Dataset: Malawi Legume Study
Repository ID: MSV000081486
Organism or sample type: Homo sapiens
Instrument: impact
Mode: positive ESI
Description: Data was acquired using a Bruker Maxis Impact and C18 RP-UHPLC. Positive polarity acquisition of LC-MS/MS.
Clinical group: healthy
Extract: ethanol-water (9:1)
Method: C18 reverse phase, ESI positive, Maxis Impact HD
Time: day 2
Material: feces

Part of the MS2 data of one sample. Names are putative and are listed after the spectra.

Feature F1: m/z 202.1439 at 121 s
87.0470 (4), 99.0656 (3), 100.0759 (7, C5H10NO+), 101.0588 (25, C5H9O2+), 102.0918 (47, C5H12NO+), 103.0919 (4), 108.0831 (2), 121.1041 (2), 128.0504 (3), 128.1098 (4), 130.0865 (3, C6H12NO2+ (C4H8O lost)), 138.0907 (2, C8H12NO+ (C2H8O2 lost)), 156.1012 (9, C8H14NO2+ (C2H6O lost)), 158.1181 (12, C8H16NO2+ (C2H4O lost)), 169.1064 (2), 178.0447 (2), 184.1288 (3), 202.1438 (100, precursor)
Feature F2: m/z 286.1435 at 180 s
83.0121 (7, C4H3O2+), 93.0683 (8), 121.0650 (100, C8H9O+), 131.0836 (8), 145.9637 (9), 181.0385 (9), 188.1076 (9, C12H14NO+ (C5H6O2 lost)), 210.0931 (11), 216.1248 (8), 237.0973 (8), 259.1021 (7), 263.0680 (7), 267.1072 (8), 267.9697 (8), 268.2194 (10), 278.1712 (8), 283.0881 (9), 286.1466 (31, precursor)
Feature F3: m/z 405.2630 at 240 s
147.1163 (12), 195.1163 (17, C15H15+), 197.1336 (14, C15H17+), 209.1304 (9), 305.2253 (20, C23H29+), 323.2333 (29), 333.2263 (9), 351.2304 (69, C24H31O2+ (3 H2O lost)), 352.2349 (20), 353.2464 (10), 369.2009 (10), 369.2420 (70, C24H33O3+ (2 H2O lost)), 370.2494 (17, C24H34O3+•), 371.2542 (25), 387.2534 (100, C24H35O4+ (H2O lost)), 388.2528 (24), 389.2660 (18), 405.2674 (10, precursor)
Feature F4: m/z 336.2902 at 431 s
108.0867 (4), 122.0596 (36, C7H8NO+), 123.0634 (4), 134.0990 (4), 153.9984 (3), 204.8959 (3), 219.1384 (3), 247.1757 (3), 278.2750 (4), 279.7845 (3), 290.2824 (13, C20H36N+ (CH2O2 lost)), 291.2890 (4), 296.1208 (3), 308.2967 (6, C20H38NO+ (CO lost)), 308.8955 (5), 318.2776 (7, C21H36NO+ (H2O lost)), 319.2986 (7), 336.2915 (100, precursor)

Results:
F1 (202.1439): Ion C10H20NO3+, likely [M+H]+ of C10H19NO3; structure open.
F2 (286.1435): The ion is C17H20NO3+.
F3 (405.2630): Level 3: C24H36O5 | [M+H]+ | 3a-7,12-diketo-cholanic-acid or isomer | CC(CCC(=O)O)C1CCC2C3C(=O)CC4CC(O)CCC4(C)C3CC(=O)C12C
F4 (336.2902): The ion is C21H38NO2+.
